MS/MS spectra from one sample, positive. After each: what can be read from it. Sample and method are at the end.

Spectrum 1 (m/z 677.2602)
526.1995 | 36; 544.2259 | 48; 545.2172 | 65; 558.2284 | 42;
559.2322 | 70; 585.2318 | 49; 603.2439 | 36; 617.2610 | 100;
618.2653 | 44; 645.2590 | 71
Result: Not annotated. Eluted at 21.8 min.

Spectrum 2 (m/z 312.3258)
85.1018 | 1 = C6H13+; 88.0755 | 3 = C4H10NO+; 102.0912 | 3 = C5H12NO+; 116.1068 | 1 = C6H14NO+;
130.1231 | 1 = C7H16NO+; 312.3260 | 100 = precursor
Result: C20H42NO+; most likely C20H41NO as [M+H]+. No structure assigned. Likely class: Fatty Acyls. Confidence 0.93. Eluted at 22.1 min.
Ranked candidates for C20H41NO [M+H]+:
  28% Icosanamide, CCCCCCCCCCCCCCCCCCCC(N)=O
  72% other

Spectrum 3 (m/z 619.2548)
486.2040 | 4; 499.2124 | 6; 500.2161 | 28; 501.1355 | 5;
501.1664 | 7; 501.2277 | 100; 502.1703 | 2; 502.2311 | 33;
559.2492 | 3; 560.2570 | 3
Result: No confident match or formula. Eluted at 22.1 min.

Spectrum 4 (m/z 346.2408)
82.0649 | 9 = C5H8N+; 83.0854 | 4; 96.0806 | 5 = C6H10N+; 97.1011 | 3;
124.0062 | 6 = C2H6NO3S+; 138.0219 | 8 = C3H8NO3S+; 150.0219 | 21 = C4H8NO3S+; 250.2528 | 3;
264.2686 | 100 = C18H34N+ loss of H2O3S; 346.2411 | 73 = precursor
Result: Composition C18H36NO3S+; not identified further. Confidence 0.97. Eluted at 22.3 min.

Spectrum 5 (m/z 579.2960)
407.2225 | 12; 421.2388 | 22 = C28H29N4+; 422.2456 | 32; 476.2167 | 11;
477.2267 | 19; 478.2333 | 9; 504.2514 | 10; 508.2857 | 9 = C34H38NO3+ loss of CHN3O;
564.2728 | 100 = C34H36N4O4+•; 565.2759 | 37
Result: C35H39N4O4+; most likely C35H38N4O4 as [M+H]+. No structure assigned. Likely class: Tetrapyrroles and derivatives. Confidence 0.92. Eluted at 22.5 min.
Ranked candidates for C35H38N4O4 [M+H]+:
  12% CCC1=C(C)C2=NC1=CC1=C(C)C3=C(O)CC(=C4NC(=C(C)C5=NC(=C2)C(C(C)=O)=C5C)C(C)C4CCC(=O)OC)C3=N1
  6% CCC(O)=C1C2=NC(=C1C)C=C1NC(=C3CC(=O)C4=C(C)C(=CC5=NC(=C2)C(C)=C5CC)N=C34)C(CCC(=O)OC)C1C
  82% other

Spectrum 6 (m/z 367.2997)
81.0697 | 10 = C6H9+; 97.1010 | 15 = C7H13+; 107.0489 | 3 = C7H7O+; 133.1009 | 2 = C10H13+;
157.1011 | 2 = C12H13+; 253.1944 | 2 = C19H25+; 271.2045 | 2; 284.2946 | 6;
285.2988 | 3; 367.2996 | 100 = precursor
Result: Composition C26H39O+; not identified further. Likely class: Steroids and steroid derivatives. Confidence 1.00. Eluted at 22.9 min.
Ranked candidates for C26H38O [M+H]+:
  22% CC(C)C=CC(C)C1CCC2C3C=CC4=CC(=O)CCC4(C)C3CCC12C
  7% CC(C)C=CC(C)C1CCC2C3C(=O)C=C4C=CCCC4(C)C3CCC12C (in silico)
  71% other

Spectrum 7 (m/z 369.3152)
55.0540 | 9 = C4H7+; 69.0697 | 7 = C5H9+; 81.0702 | 3; 97.0645 | 48 = C6H9O+;
97.1009 | 100 = C7H13+; 109.0646 | 46 = C7H9O+; 123.1167 | 7 = C9H15+; 271.2070 | 4;
360.0029 | 5; 369.3145 | 15 = precursor
Result: Composition C26H41O+; not identified further. Likely class: Steroids and steroid derivatives. Confidence 1.00. Eluted at 22.9 min.

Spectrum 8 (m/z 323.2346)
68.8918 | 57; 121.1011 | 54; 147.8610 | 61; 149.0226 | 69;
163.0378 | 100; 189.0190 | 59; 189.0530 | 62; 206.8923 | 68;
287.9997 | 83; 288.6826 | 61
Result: Not annotated. Eluted at 23.2 min.

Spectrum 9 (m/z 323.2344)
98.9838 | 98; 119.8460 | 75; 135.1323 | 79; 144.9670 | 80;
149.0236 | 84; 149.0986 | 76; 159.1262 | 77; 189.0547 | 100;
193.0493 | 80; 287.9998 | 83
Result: No annotation. Eluted at 23.2 min.

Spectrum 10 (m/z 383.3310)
81.0696 | 10 = C6H9+; 93.0697 | 2 = C7H9+; 95.0850 | 2 = C7H11+; 135.1163 | 2 = C10H15+;
145.1011 | 1 = C11H13+; 157.1003 | 3 = C12H13+; 164.8688 | 2; 247.2416 | 4 = C18H31+;
365.3229 | 3; 383.3305 | 100 = precursor
Result: C27H43O+; most likely C27H42O as [M+H]+. No structure assigned. Likely class: Steroids and steroid derivatives. Confidence 0.91. Eluted at 23.9 min.
Ranked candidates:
  12% 7alpha,25-dihydroxycholesterol, CC(CCCC(C)(C)O)C1CCC2C3C(O)C=C4CC(O)CCC4(C)C3CCC12C as [M+H-2H2O]+
  9% alfacalcidol, C=C1C(=CC=C2CCCC3(C)C2CCC3C(C)CCCC(C)C)CC(O)CC1O as [M+H-H2O]+
  6% CC(C)CCCC(C)C1CCC2C3C(C=O)=C4C=CCCC4(C)C3CCC12C as [M+H]+
  6% 4beta,7alpha-dihydroxycholesterol, CC(C)CCCC(C)C1CCC2C3C(O)C=C4C(O)C(O)CCC4(C)C3CCC12C as [M+H-2H2O]+
  5% 7-Oxocholesterol, CC(C)CCCC(C)C1CCC2C3C(=O)C=C4CC(O)CCC4(C)C3CCC12C as [M+H-H2O]+
  62% other

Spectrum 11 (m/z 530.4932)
81.0697 | 32 = C6H9+; 95.0854 | 25 = C7H11+; 145.1013 | 20 = C11H13+; 159.1168 | 22 = C12H15+;
256.2640 | 21 = C16H34NO+; 257.2265 | 26 = C19H29+; 260.2375 | 100 = C18H30N+; 270.2796 | 28 = C17H36NO+;
274.2530 | 27 = C19H32N+; 278.2478 | 21 = C18H32NO+
Result: Composition C35H64NO2+; not identified further. Confidence 0.99. Eluted at 23.9 min.

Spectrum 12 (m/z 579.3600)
57.0697 | 3; 71.0854 | 11 = C5H11+; 85.1011 | 6 = C6H13+; 327.0441 | 3;
327.0783 | 100 = C18H16O4P+; 453.2194 | 10 = C27H34O4P+
Result: C36H52O4P+; most likely C36H51O4P as [M+H]+. No structure assigned. Likely class: Organic phosphoric acids and derivatives. Confidence 0.97. Eluted at 24.0 min.
Ranked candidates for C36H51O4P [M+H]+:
  5% bis(4-nonylphenyl) phenyl phosphate, CCCCCCCCCc1ccc(OP(=O)(Oc2ccccc2)Oc2ccc(CCCCCCCCC)cc2)cc1
  5% bis(2-nonylphenyl) phenyl phosphate, CCCCCCCCCc1ccccc1OP(=O)(Oc1ccccc1)Oc1ccccc1CCCCCCCCC
  90% other

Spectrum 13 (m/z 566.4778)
76.0391 | 48 = C2H6NO2+; 81.0699 | 15 = C6H9+; 90.0547 | 100 = C3H8NO2+; 97.1011 | 18 = C7H13+;
121.1013 | 33 = C9H13+; 135.1169 | 31 = C10H15+; 149.1325 | 19 = C11H17+; 219.2112 | 28 = C16H27+;
237.2215 | 25 = C16H29O+; 266.2479 | 22 = C17H32NO+
Result: Composition C34H64NO5+; not identified further. Likely class: Carboxylic acids and derivatives. Confidence 0.99. Eluted at 24.1 min.

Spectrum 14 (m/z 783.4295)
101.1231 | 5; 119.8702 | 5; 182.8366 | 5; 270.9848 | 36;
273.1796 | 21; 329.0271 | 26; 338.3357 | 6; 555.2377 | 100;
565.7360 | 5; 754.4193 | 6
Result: No annotation. Eluted at 24.4 min.

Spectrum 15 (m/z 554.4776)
83.0858 | 11 = C6H11+; 90.0548 | 100 = C3H8NO2+; 97.1013 | 6 = C7H13+; 121.1013 | 14 = C9H13+;
135.1171 | 9 = C10H15+; 149.1328 | 4 = C11H17+; 219.2112 | 8 = C16H27+; 237.2222 | 12 = C16H29O+;
266.2488 | 12; 326.2732 | 12
Result: C33H64NO5+; most likely C33H63NO5 as [M+H]+. No structure assigned. Likely class: Carboxylic acids and derivatives. Confidence 0.95. Eluted at 24.5 min.

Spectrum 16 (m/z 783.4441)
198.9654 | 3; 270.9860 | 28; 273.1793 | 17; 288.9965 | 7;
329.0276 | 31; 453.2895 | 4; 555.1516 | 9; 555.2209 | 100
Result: Not annotated. Eluted at 24.7 min.

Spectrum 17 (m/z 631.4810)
69.0698 | 9 = C5H9+; 81.0696 | 13 = C6H9+; 95.0853 | 13 = C7H11+; 97.1013 | 10 = C7H13+;
119.0859 | 8 = C9H11+; 250.2173 | 11 = C16H28NO+; 252.2325 | 36 = C16H30NO+; 262.2529 | 100 = C18H32N+;
264.2686 | 28 = C18H34N+; 472.4512 | 78 = C32H58NO+
Result: [M+H]+ of PE-Cer 32:2;O2, C34H67N2O6P. Confidence 0.95. Eluted at 24.9 min.

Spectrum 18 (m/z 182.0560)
108.0687 | 12 = C6H8N2+•; 109.0521 | 38 = C6H7NO+•; 118.0403 | 19 = C6H4N3+ loss of CH2O2 + H2O; 119.0484 | 24 = C6H5N3+•;
136.0513 | 12 = C6H6N3O+ loss of CH2O2; 137.0345 | 100 = C6H5N2O2+ loss of CH3NO; 137.0589 | 13 = C6H7N3O+•; 140.0573 | 26 = C6H8N2O2+•;
154.0617 | 22 = C6H8N3O2+ loss of CO; 164.0710 | 12
Result: C7H8N3O3+; most likely C7H7N3O3 as [M+H]+. No structure assigned. Likely class: Benzene and substituted derivatives. Confidence 0.95. Eluted at 26.5 min.
Ranked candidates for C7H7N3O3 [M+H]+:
  7% N-(4-nitroanilino)formamide, O=CNNc1ccc([N+](=O)[O-])cc1
  5% N-(2-nitroanilino)formamide, O=CNNc1ccccc1[N+](=O)[O-]
  88% other

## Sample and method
Source given for the study: environmental samples
Mass spectrometer: Q Exactive
Preparation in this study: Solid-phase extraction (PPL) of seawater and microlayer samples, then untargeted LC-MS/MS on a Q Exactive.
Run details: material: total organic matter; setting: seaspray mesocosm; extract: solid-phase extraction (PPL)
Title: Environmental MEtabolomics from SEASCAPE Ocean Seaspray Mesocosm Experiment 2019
